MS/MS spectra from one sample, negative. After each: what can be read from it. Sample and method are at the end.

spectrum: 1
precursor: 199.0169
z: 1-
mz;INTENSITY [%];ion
125.9881;47;C6H3ClO-•
126.9956;27;C6H4ClO-
169.9786;10;C7H3ClO3-•
170.9857;51;C7H4ClO3-
199.0169;100;C9H8ClO3- (precursor)
-> Likely formula C9H9ClO3 ([M-H]-, ion C9H8ClO3-). Likely class: Benzene and substituted derivatives. (p = 0.98). Elutes at 50 s. CE 77.

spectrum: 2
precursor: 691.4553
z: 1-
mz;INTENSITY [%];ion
78.9591;33;O3P-
152.9959;14;C3H6O5P-
171.0062;4;
199.1707;4;
225.1861;21;C14H25O2-
227.2017;44;C14H27O2-
253.2174;100;C16H29O2-
255.2329;10;C16H31O2-
281.2492;3;
455.2432;2;
691.4545;5;C36H68O10P- (precursor)
-> Lipid: PG 14:0_16:1 (C36H69O10P, [M-H]-). Elutes at 50 s. CE 77.

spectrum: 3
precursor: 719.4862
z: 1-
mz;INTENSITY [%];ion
78.9591;17;O3P-
152.9960;10;C3H6O5P-
171.0065;3;
227.2018;2;
253.2174;100;C16H29O2-
255.2329;37;C16H31O2-
281.2487;4;C18H33O2-
483.2730;3;
719.4864;5;C38H72O10P- (precursor)
-> Fragments are those of a phosphatidylglycerol (or its isomer BMP). Mass fits PG 16:0_16:1, C38H73O10P, as [M-H]-. Elutes at 50 s. CE 77.

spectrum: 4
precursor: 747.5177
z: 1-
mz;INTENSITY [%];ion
78.9591;18;O3P-
152.9960;10;C3H6O5P-
171.0066;3;
253.2174;5;C16H29O2-
254.2208;2;
255.2330;37;C16H31O2-
281.2486;100;C18H33O2-
483.2735;3;
747.5182;6;C40H76O10P- (precursor)
-> phosphatidylglycerol (or its isomer BMP); PG 16:0_18:1; C40H77O10P; [M-H]-. Double-bond positions are not determined. Elutes at 50 s. CE 77.

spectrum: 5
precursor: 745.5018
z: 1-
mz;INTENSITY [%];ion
78.9591;21;O3P-
152.9959;11;C3H6O5P-
171.0065;4;
253.2173;100;C16H29O2-
267.2330;4;
279.2330;5;C18H31O2-
281.2486;48;C18H33O2-
509.2892;3;
745.5018;6;C40H74O10P- (precursor)
-> Lipid: PG 16:1_18:1 (C40H75O10P, [M-H]-). Elutes at 51 s. CE 77.

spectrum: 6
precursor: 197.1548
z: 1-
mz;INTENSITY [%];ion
140.0848;5;
153.1292;9;C10H17O-
178.9839;2;
197.1550;100;C12H21O2- (precursor)
-> Likely formula C12H22O2 ([M-H]-, ion C12H21O2-). (p = 1.00). Elutes at 51 s. CE 77.

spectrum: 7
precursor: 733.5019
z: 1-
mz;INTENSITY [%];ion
78.9591;20;O3P-
152.9960;12;C3H6O5P-
171.0066;4;
241.2175;4;
253.2174;10;C16H29O2-
255.2330;37;C16H31O2-
267.2330;100;C17H31O2-
269.2486;3;
281.2485;9;C18H33O2-
483.2740;3;
733.5028;8;C39H74O10P- (precursor)
-> Lipid: PG 16:0_17:1 (C39H75O10P, [M-H]-). Elutes at 51 s. CE 77.

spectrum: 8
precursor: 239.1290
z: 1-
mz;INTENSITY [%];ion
59.9675;13;
74.9908;22;
91.0224;7;
101.0613;6;C5H9O2-
109.0660;5;C7H9O-
111.0818;6;C7H11O-
138.0688;10;
139.0403;7;C7H7O3-
154.0637;36;C8H10O3-•
167.1441;15;C11H19O-
179.1085;5;C11H15O2-
195.1394;100;C12H19O2-
195.1760;9;
223.0285;79;
-> Likely formula C13H20O4 ([M-H]-, ion C13H19O4-). (p = 0.99). Elutes at 51 s. CE 77.
Structure candidates for C13H20O4 [M-H]-, most likely first: 20% CC(C)CC(=O)C1=C(O)C(CC(C)C)OC1=O; 80% none of these

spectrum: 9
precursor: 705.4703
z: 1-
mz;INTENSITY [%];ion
78.9591;34;O3P-
152.9958;14;C3H6O5P-
171.0065;5;C3H8O6P-
227.2018;10;C14H27O2-
239.2015;11;C15H27O2-
241.2174;38;C15H29O2-
253.2174;100;C16H29O2-
255.2325;5;C16H31O2-
267.2329;21;C17H31O2-
268.2362;3;
705.4708;5;C37H70O10P- (precursor)
-> [M-H]- of PG 15:0_16:1, C37H71O10P (rule-based lipid annotation). Chain lengths come from the fragments; sn-positions and double-bond positions are open. Elutes at 51 s. CE 77.

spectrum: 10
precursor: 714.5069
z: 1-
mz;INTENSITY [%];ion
78.9591;20;O3P-
140.0119;6;C2H7NO4P-
196.0381;4;
253.2174;100;C16H29O2-
267.2330;8;C17H31O2-
281.2486;45;C18H33O2-
-> PE 16:1_18:1, C39H74NO8P, [M-H]-; phosphatidylethanolamine by its class-specific fragments. Chain lengths come from the fragments; sn-positions and double-bond positions are open. Elutes at 52 s. CE 77.

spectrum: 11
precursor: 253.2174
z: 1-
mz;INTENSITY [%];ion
165.1649;1;C12H21-
209.1549;18;C13H21O2-
209.1928;1;
253.2175;100;C16H29O2- (precursor)
-> Composition C16H29O2-; not identified further. May be an in-source fragment. (p = 1.00). Elutes at 52 s. CE 77.

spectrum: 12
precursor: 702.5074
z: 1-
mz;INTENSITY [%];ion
78.9591;12;O3P-
140.0119;5;C2H7NO4P-
196.0383;3;
253.2174;4;C16H29O2-
255.2330;36;C16H31O2-
267.2330;100;C17H31O2-
281.2484;2;
452.2788;3;
-> Head-group and chain ions give phosphatidylethanolamine: PE 16:0_17:1, C38H74NO8P, [M-H]-. Chain lengths come from the fragments; sn-positions and double-bond positions are open. Elutes at 53 s. CE 77.

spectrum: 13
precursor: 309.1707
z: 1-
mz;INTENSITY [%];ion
55.0191;8;C3H3O-
79.9576;7;
95.0142;6;C5H3O2-
96.9604;12;
99.0089;100;C4H3O3-
117.0197;6;C4H5O4-
152.0845;29;C9H12O2-•
167.1081;9;C10H15O2-
190.0995;8;
208.1105;10;C12H16O3-•
209.1549;67;C13H21O2-
247.1709;6;C16H23O2-
265.1823;8;
309.1745;15;C17H25O5- (precursor)
-> Composition C17H25O5-; not identified further. (p = 1.00). Elutes at 53 s. CE 77.

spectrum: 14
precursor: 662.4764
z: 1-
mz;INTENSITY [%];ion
78.9591;16;O3P-
140.0119;6;C2H7NO4P-
196.0381;3;
227.2018;100;C14H27O2-
241.2171;3;
255.2330;39;C16H31O2-
-> phosphatidylethanolamine; PE 14:0_16:0; C35H70NO8P; [M-H]-. Elutes at 53 s. CE 77.

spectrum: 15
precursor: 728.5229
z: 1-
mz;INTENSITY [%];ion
78.9591;17;O3P-
140.0120;6;C2H7NO4P-
196.0380;3;
253.2176;6;C16H29O2-
267.2331;100;C17H31O2-
281.2487;45;C18H33O2-
295.2643;4;C19H35O2-
-> PE 17:1_18:1, C40H76NO8P, [M-H]-; phosphatidylethanolamine by its class-specific fragments. Elutes at 53 s. CE 77.

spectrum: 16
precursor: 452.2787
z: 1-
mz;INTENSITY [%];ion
78.9591;20;O3P-
140.0117;4;
196.0381;10;C5H11NO5P-
255.2330;100;C16H31O2-
452.2802;2;C21H43NO7P- (precursor)
-> Fragments are those of a lysophosphatidylethanolamine. Mass fits LPE 16:0, C21H44NO7P, as [M-H]-. Elutes at 54 s. CE 77.

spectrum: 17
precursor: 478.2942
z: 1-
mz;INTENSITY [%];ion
78.9591;15;O3P-
140.0118;3;
196.0381;4;
214.0495;2;
281.2487;100;C18H33O2-
-> Fragments are those of a lysophosphatidylethanolamine. Mass fits LPE 18:1, C23H46NO7P, as [M-H]-. Double-bond position and branching are not determined. Elutes at 54 s. CE 77.

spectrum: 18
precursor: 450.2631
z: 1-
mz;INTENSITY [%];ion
78.9591;10;O3P-
196.0383;2;
253.2174;100;C16H29O2-
-> LPE 16:1, C21H42NO7P, [M-H]-; lysophosphatidylethanolamine by its class-specific fragments. Elutes at 54 s. CE 77.

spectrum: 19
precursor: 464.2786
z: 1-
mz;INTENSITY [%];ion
78.9592;10;O3P-
267.2330;100;C17H31O2-
-> Lipid: LPE 17:1 (C22H44NO7P, [M-H]-). The chain is known only by its carbons and double bonds. Elutes at 54 s. CE 77.

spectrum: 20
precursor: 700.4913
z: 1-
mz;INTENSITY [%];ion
78.9590;23;O3P-
122.0017;2;
140.0120;7;C2H7NO4P-
196.0385;3;
253.2173;100;C16H29O2-
253.2519;3;
267.2329;96;C17H31O2-
-> Fragments are those of a phosphatidylethanolamine. Mass fits PE 16:1_17:1, C38H72NO8P, as [M-H]-. Chain lengths come from the fragments; sn-positions and double-bond positions are open. Elutes at 55 s. CE 77.

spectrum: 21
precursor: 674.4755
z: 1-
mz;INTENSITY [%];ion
78.9591;21;O3P-
140.0117;7;C2H7NO4P-
196.0385;4;C5H11NO5P-
227.2018;30;C14H27O2-
239.2014;16;C15H27O2-
241.2173;33;C15H29O2-
253.1829;3;
253.2173;100;C16H29O2-
253.2518;2;
255.2337;5;C16H31O2-
267.1961;2;
267.2331;77;C17H31O2-
424.2489;2;
-> PE 31:1, C36H70NO8P, [M-H]-; phosphatidylethanolamine by its class-specific fragments. Elutes at 56 s. CE 77.

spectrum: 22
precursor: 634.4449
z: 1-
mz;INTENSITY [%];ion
78.9589;27;O3P-
136.1536;4;
140.0123;10;C2H7NO4P-
196.0381;6;C5H11NO5P-
199.1703;100;C12H23O2-
227.2016;85;C14H27O2-
255.2329;44;C16H31O2-
266.1703;4;
-> phosphatidylethanolamine; PE 28:0; C33H66NO8P; [M-H]-. Sum composition; the individual chains are not resolved. Elutes at 56 s. CE 77.

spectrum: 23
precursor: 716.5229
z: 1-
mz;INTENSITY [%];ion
78.9591;12;O3P-
140.0119;5;C2H7NO4P-
196.0382;3;
253.2174;6;C16H29O2-
254.2209;3;
255.2330;37;C16H31O2-
267.2333;2;
281.2486;100;C18H33O2-
452.2785;2;
-> Level 3: PE 16:0_18:1 | C39H76NO8P | [M-H]-. Elutes at 57 s. CE 77.

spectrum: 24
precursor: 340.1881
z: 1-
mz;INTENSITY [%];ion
61.9886;22;
82.0302;13;C4H4NO-
91.0005;7;
116.0719;100;C5H10NO2-
130.0878;50;C6H12NO2-
180.1037;27;C10H14NO2-
185.1662;17;C10H21N2O-
195.1502;11;C11H19N2O-
197.1285;9;
209.0937;17;C10H13N2O3-
223.1095;45;C11H15N2O3-
296.1992;35;C15H26N3O3-
340.1879;40;C16H26N3O5- (precursor)
-> Composition C16H26N3O5-; not identified further. (p = 0.99). Elutes at 60 s. CE 77.

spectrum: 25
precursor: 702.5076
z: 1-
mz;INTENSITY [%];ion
78.9591;12;O3P-
140.0118;5;C2H7NO4P-
196.0381;3;
253.2171;4;
255.2330;35;C16H31O2-
267.2329;100;C17H31O2-
281.2487;2;
452.2780;3;
-> PE 16:0_17:1, C38H74NO8P, [M-H]-; phosphatidylethanolamine by its class-specific fragments. Elutes at 78 s. CE 77.

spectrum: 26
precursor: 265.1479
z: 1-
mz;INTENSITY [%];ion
59.0138;18;C2H3O2-
79.9574;30;
95.9527;5;
96.9602;100;HO4S-
187.0116;2;
265.1480;68;C12H25O4S- (precursor)
-> [M-H]- of C12H26O4S: Dodecyl sulfate, CCCCCCCCCCCCOS(=O)(=O)O, or an isomer much like it. Likely class: Organic sulfuric acids and derivatives. (p = 0.91). Elutes at 79 s. CE 77.
Structure candidates for C12H26O4S [M-H]-, most likely first: 91% Dodecyl sulfate, CCCCCCCCCCCCOS(=O)(=O)O; 9% none of these

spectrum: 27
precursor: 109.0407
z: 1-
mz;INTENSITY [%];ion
40.0194;11;C2H2N-
41.9987;11;CNO-
50.0037;18;C3N-
58.0299;15;
64.9175;4;
65.0148;9;C3HN2-
67.0303;100;C3H3N2-
68.0142;7;C3H2NO-
76.9703;11;
82.0300;24;C4H4NO-
109.0410;66;C5H5N2O- (precursor)
-> Likely formula C5H6N2O ([M-H]-, ion C5H5N2O-). (p = 0.99). Elutes at 80 s. CE 77.
Structure candidates for C5H6N2O [M-H]-, most likely first: 31% N-[(Z)-2-cyanoethenyl]acetamide, CC(=O)NC=CC#N; 8% N-(1-cyanoethenyl)acetamide, C=C(C#N)NC(C)=O; 61% none of these

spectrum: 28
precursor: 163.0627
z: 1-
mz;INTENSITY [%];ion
41.0146;7;
65.0145;5;C3HN2-
82.0413;20;C3H4N3-
91.0554;16;
95.0613;6;C5H7N2-
120.0443;5;
121.0520;100;C5H5N4-
136.0522;15;C6H6N3O-
163.0633;16;C7H7N4O- (precursor)
-> Likely formula C7H8N4O ([M-H]-, ion C7H7N4O-). (p = 0.97). Elutes at 81 s. CE 77.
Structure candidates for C7H8N4O [M-H]-, most likely first: 14% 2,5-dimethyl-1H-[1,2,4]triazolo[1,5-a]pyrimidin-7-one, Cc1cc(=O)n2[nH]c(C)nc2n1; 3% 2-amino-5-methyl-6H-pyrazolo[1,5-a]pyrimidin-7-one, CC1=Nc2cc(N)nn2C(=O)C1; 83% none of these

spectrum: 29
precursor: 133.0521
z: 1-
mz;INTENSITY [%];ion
41.0146;18;
65.0146;100;C3HN2-
66.0096;4;
67.0303;4;C3H3N2-
81.0460;11;
82.0411;5;
91.0242;4;
91.0300;20;C5H3N2-
92.0255;14;C4H2N3-
96.0435;4;
105.0454;5;
106.0413;50;C5H4N3-
114.8379;4;
133.0517;49;C6H5N4- (precursor)
-> Likely formula C6H6N4 ([M-H]-, ion C6H5N4-). (p = 0.98). Elutes at 82 s. CE 77.

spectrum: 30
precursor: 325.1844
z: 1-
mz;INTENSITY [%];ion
79.9575;20;
93.0346;1;C6H5O-
119.0504;8;C8H7O-
170.0049;1;
183.0123;16;C8H7O3S-
184.0203;4;C8H8O3S-•
197.0279;1;C9H9O3S-
198.0364;1;
325.1848;100;C18H29O3S- (precursor)
-> Likely formula C18H30O3S ([M-H]-, ion C18H29O3S-). Likely class: Benzene and substituted derivatives. (p = 0.99). Elutes at 82 s. CE 77.
Structure candidates for C18H30O3S [M-H]-, most likely first: 14% 4-dodecan-3-ylbenzenesulfonic acid, CCCCCCCCCC(CC)c1ccc(S(=O)(=O)O)cc1; 5% 2-dodecan-3-ylbenzenesulfonic acid, CCCCCCCCCC(CC)c1ccccc1S(=O)(=O)O; 5% 4-dodecan-2-ylbenzenesulfonic acid, CCCCCCCCCCC(C)c1ccc(S(=O)(=O)O)cc1; 76% none of these

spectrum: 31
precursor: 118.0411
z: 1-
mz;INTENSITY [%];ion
50.0037;24;C3N-
64.0193;83;C4H2N-
65.0147;50;C3HN2-
77.0147;29;C4HN2-
91.0301;50;C5H3N2-
100.9259;65;
118.0411;100;C6H4N3- (precursor)
-> Likely formula C6H5N3 ([M-H]-, ion C6H4N3-). (p = 0.98). Elutes at 82 s. CE 77.
Structure candidates for C6H5N3 [M-H]-, most likely first: 7% 5H-pyrrolo[2,3-b]pyrazine, c1cnc2[nH]ccc2n1; 5% propane-1,1,3-tricarbonitrile, N#CCCC(C#N)C#N; 3% Pyrazolopyrimidine, c1cnc2ccnn2c1; 85% none of these

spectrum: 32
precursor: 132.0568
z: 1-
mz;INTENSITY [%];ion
40.0193;14;C2H2N-
42.9377;8;
45.9392;8;
50.0038;20;C3N-
64.0194;7;C4H2N-
65.0145;34;C3HN2-
67.0302;77;C3H3N2-
81.0462;23;
91.0303;75;C5H3N2-
101.9340;9;
105.0462;36;C6H5N2-
132.0569;100;C7H6N3- (precursor)
-> Composition C7H6N3-; not identified further. (p = 1.00). Elutes at 82 s. CE 77.

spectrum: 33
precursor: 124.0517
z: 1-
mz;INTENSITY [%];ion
41.0146;100;
41.9987;19;CNO-
66.0100;13;
82.0301;20;C4H4NO-
82.0411;46;C3H4N3-
124.0518;32;C5H6N3O- (precursor)
-> Likely formula C5H7N3O ([M-H]-, ion C5H6N3O-). (p = 0.99). Elutes at 82 s. CE 77.
Structure candidates for C5H7N3O [M-H]-, most likely first: 6% CC1=NC(=N)NC(=O)C1 (in silico); 4% 6-amino-2-imino-3H-pyridin-4-ol, N=C1CC(O)=CC(N)=N1; 90% none of these

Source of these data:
Sample origin: Escherichia coli
Acquired on: Thermo Orbitrap Exploris 240
Time: 2 h
Dose: 4x MIC
Material: bacterial cell pellet
Strain: clinical isolate
Project: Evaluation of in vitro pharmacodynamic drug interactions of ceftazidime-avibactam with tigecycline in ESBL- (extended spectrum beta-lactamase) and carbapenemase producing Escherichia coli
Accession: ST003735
